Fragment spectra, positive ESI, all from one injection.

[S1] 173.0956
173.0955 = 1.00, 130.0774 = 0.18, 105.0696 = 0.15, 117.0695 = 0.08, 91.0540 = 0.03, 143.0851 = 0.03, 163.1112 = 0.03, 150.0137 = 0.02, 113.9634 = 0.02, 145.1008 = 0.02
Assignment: The ion is C12H13O+. (p = 1.00). Retention 286 s.
Fragment ions: 91.0540 C7H7+; 105.0696 C8H9+; 117.0695 C9H9+; 130.0774 C10H10+•; 143.0851 C11H11+; 145.1008 C11H13+; 173.0955 C12H13O+ (precursor)

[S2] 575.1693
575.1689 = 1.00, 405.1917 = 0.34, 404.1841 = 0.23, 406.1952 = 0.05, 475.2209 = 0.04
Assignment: Unassigned. Retention 229 s.

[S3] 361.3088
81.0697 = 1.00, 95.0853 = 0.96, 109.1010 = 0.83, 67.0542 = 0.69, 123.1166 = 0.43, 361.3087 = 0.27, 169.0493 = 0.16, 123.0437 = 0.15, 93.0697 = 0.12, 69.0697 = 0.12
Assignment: The ion is C24H41O2+. (p = 1.00). Retention 44 s.
Fragment ions: 67.0542 C5H7+; 69.0697 C5H9+; 81.0697 C6H9+; 93.0697 C7H9+; 95.0853 C7H11+; 109.1010 C8H13+; 123.0437 C7H7O2+; 123.1166 C9H15+; 361.3087 C24H41O2+ (precursor)

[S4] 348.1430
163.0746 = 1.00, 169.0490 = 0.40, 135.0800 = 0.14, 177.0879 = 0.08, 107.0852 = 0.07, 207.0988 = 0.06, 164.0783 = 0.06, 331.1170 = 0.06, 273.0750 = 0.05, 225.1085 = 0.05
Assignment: Likely formula C18H18O6 ([M+NH4]+, ion C18H22NO6+). (p = 0.98). Retention 266 s.
Fragment ions: 107.0852 C8H11+; 135.0800 C9H11O+; 163.0746 C10H11O2+; 169.0490 C8H9O4+; 273.0750 C15H13O5+; 331.1170 C18H19O6+

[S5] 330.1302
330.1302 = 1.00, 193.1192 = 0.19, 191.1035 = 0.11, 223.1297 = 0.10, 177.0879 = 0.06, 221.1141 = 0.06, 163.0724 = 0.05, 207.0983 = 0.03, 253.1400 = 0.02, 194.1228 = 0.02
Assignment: The ion is C16H21NNaO5+. Another ion of the same compound would help confirm this. (p = 0.96). Retention 271 s.
Fragment ions: 163.0724 C8H12NaO2+; 177.0879 C9H14NaO2+; 191.1035 C10H16NaO2+; 193.1192 C10H18NaO2+; 207.0983 C10H16NaO3+; 221.1141 C11H18NaO3+; 330.1302 C16H21NNaO5+ (precursor)

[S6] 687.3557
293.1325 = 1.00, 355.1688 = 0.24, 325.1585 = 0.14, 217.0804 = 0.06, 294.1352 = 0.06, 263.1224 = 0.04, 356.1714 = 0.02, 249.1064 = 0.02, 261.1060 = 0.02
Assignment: Unassigned. Retention 201 s.

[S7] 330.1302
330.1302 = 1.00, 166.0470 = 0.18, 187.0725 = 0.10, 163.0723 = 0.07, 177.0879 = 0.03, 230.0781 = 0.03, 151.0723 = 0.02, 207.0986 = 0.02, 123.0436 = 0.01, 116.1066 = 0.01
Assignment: Likely formula C16H21NO5 ([M+Na]+, ion C16H21NNaO5+). (p = 0.94). Retention 235 s.
Fragment ions: 116.1066 C6H14NO+; 123.0436 C7H7O2+; 151.0723 C7H12NaO2+; 163.0723 C8H12NaO2+; 166.0470 C6H9NNaO3+; 177.0879 C9H14NaO2+; 187.0725 C10H12NaO2+; 207.0986 C10H16NaO3+; 230.0781 C11H13NNaO3+; 330.1302 C16H21NNaO5+ (precursor)

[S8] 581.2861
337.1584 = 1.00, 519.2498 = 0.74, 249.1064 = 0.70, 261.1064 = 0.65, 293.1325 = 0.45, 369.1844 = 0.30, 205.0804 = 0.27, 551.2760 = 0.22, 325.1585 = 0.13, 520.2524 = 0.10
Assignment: Unknown. Retention 231 s.

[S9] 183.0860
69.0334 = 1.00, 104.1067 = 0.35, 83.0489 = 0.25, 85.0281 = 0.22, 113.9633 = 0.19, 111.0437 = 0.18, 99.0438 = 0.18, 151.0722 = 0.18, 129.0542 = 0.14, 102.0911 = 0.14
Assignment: Likely formula C6H14O6 ([M+H]+, ion C6H15O6+). (p = 0.99). Retention 15 s.
Fragment ions: 69.0334 C4H5O+; 83.0489 C5H7O+; 85.0281 C4H5O2+; 99.0438 C5H7O2+; 111.0437 C6H7O2+; 129.0542 C6H9O3+
Possible structures for C6H14O6 [M+H]+ (probability): Mannitol, OCC(O)C(O)C(O)C(O)CO: 49%; 3-[(1S)-1,2-dihydroxyethoxy]butane-1,2,4-triol, OCC(O)OC(CO)C(O)CO: 4%; hexane-1,1,2,4,5,6-hexol, OCC(O)C(O)CC(O)C(O)O: 4%; other: 43%

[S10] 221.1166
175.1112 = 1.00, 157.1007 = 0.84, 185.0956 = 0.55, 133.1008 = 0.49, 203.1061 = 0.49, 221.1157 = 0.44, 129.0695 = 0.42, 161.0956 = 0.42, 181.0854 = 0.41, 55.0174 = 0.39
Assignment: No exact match. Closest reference: a known compound, C=C1C(=O)OC2C1CCC(C)C(CCC(=O)O)C2(C)O ([M+H-2H2O]+ 247.1329), shifted by -26.0157 (-C2H2). Ion formula C13H17O3+. The scaffold is a hypothesis. Retention 268 s.
Fragment ions: 55.0174 C3H3O+; 129.0695 C10H9+; 133.1008 C10H13+; 157.1007 C12H13+; 161.0956 C11H13O+; 175.1112 C12H15O+; 185.0956 C13H13O+; 203.1061 C13H15O2+; 221.1157 C13H17O3+ (precursor)

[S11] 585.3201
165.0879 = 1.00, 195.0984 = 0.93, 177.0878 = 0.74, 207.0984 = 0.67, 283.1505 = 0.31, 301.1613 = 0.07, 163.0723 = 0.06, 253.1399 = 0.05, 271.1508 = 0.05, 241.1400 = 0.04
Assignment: No annotation. Retention 284 s.

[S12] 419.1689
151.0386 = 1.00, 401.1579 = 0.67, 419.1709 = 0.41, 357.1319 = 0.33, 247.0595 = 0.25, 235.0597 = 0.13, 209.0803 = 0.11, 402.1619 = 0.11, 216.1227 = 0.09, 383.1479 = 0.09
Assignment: Likely formula C22H26O8 ([M+H]+, ion C22H27O8+). (p = 0.93). Retention 257 s.
Fragment ions: 151.0386 C8H7O3+; 209.0803 C11H13O4+; 235.0597 C12H11O5+; 247.0595 C13H11O5+; 357.1319 C20H21O6+; 383.1479 C22H23O6+; 401.1579 C22H25O7+; 419.1709 C22H27O8+ (precursor)

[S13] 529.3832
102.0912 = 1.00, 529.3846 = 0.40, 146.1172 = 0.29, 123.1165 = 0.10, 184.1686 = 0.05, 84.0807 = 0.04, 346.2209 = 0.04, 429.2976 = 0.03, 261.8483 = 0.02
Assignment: Likely formula C28H52N2O7 ([M+H]+, ion C28H53N2O7+). (p = 0.94). Retention 147 s.
Fragment ions: 84.0807 C5H10N+; 102.0912 C5H12NO+; 123.1165 C9H15+; 146.1172 C7H16NO2+; 184.1686 C11H22NO+; 529.3846 C28H53N2O7+ (precursor)

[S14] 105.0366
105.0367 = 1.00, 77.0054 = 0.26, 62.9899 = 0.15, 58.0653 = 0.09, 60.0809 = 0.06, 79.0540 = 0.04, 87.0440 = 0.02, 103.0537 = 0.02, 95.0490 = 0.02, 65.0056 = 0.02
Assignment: Likely formula C4H8OS ([M+H]+, ion C4H9OS+). (p = 0.96). Retention 38 s.
Fragment ions: 62.9899 CH3OS+; 65.0056 CH5OS+; 77.0054 C2H5OS+; 105.0367 C4H9OS+ (precursor)
Possible structures for C4H8OS [M+H]+ (probability): tetrahydrothiophene 1-oxide, O=S1CCCC1: 26%; other: 74%

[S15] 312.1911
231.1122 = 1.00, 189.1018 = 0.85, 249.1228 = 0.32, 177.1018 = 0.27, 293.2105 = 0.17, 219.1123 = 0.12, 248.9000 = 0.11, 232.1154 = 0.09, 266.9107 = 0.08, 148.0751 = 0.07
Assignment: Likely formula C15H22N2O4 ([M+NH4]+, ion C15H26N3O4+). Class: Benzene and substituted derivatives. (p = 0.98). Retention 28 s.
Fragment ions: 148.0751 C9H10NO+; 177.1018 C10H13N2O+; 219.1123 C12H15N2O2+; 231.1122 C13H15N2O2+; 249.1228 C13H17N2O3+
Possible structures for C15H22N2O4 [M+NH4]+ (probability): CCOC(c1ccc(NC(C)=O)cc1)C(CO)NC(C)=O (in silico): 12%; other: 88%

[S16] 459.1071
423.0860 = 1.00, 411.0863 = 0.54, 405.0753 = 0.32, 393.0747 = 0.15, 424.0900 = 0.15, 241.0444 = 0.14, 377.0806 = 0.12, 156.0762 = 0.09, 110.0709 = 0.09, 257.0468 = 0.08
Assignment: Level 4: C19H16ClFN8O3 | [M+H]+. Retention 212 s.
Fragment ions: 110.0709 C5H8N3+; 377.0806 C17H15ClFN4O3+; 393.0747 C15H13ClFN7O3+•; 405.0753 C19H11ClFN8+; 411.0863 C18H13ClFN8O+; 423.0860 C19H13ClFN8O+

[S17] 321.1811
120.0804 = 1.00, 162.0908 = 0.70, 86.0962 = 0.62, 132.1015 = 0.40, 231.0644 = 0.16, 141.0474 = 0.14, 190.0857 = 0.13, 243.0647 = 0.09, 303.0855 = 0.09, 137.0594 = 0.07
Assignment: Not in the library, but it fragments like acetyl-phenylalanylvaline (CC(=O)NC(Cc1ccccc1)C(=O)NC(C(=O)O)C(C)C) offset by +14.0157 = +CH2. Ion C17H25N2O4+, neutral C17H24N2O4. The formula is firmer than the structure. Retention 258 s.
Fragment ions: 86.0962 C5H12N+; 120.0804 C8H10N+; 132.1015 C6H14NO2+; 162.0908 C10H12NO+; 190.0857 C11H12NO2+

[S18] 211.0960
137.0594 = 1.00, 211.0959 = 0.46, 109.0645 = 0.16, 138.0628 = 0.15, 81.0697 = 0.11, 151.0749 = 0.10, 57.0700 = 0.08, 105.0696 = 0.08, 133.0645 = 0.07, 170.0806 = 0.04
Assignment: The ion is C11H15O4+. (p = 1.00). Retention 221 s.
Fragment ions: 57.0700 C4H9+; 81.0697 C6H9+; 105.0696 C8H9+; 109.0645 C7H9O+; 133.0645 C9H9O+; 137.0594 C8H9O2+; 151.0749 C9H11O2+; 211.0959 C11H15O4+ (precursor)

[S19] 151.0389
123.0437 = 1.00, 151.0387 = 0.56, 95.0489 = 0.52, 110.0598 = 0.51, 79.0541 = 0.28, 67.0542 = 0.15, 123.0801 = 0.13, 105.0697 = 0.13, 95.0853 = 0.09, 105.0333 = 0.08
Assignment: The ion is C8H7O3+. (p = 1.00). Retention 44 s.
Fragment ions: 67.0542 C5H7+; 79.0541 C6H7+; 95.0489 C6H7O+; 105.0333 C7H5O+; 123.0437 C7H7O2+; 151.0387 C8H7O3+ (precursor)

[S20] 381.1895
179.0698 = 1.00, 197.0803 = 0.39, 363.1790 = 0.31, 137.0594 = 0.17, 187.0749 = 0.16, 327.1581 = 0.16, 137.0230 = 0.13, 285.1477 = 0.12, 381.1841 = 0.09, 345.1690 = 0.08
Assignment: Likely formula C20H28O7 ([M+H]+, ion C20H29O7+). (p = 0.87). Retention 263 s.
Fragment ions: 137.0230 C7H5O3+; 137.0594 C8H9O2+; 179.0698 C10H11O3+; 187.0749 C12H11O2+; 197.0803 C10H13O4+; 285.1477 C18H21O3+; 327.1581 C20H23O4+; 345.1690 C20H25O5+; 363.1790 C20H27O6+

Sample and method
Source: Alternaria
Mass spectrometer: Q Exactive
Time: 3 weeks
Method: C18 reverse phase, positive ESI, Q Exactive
Material: fungal culture extract
Extract: ethyl acetate
Project: Chemical and Genetic Fungal Diversity
Keywords: LCMS, ALTERNARIA
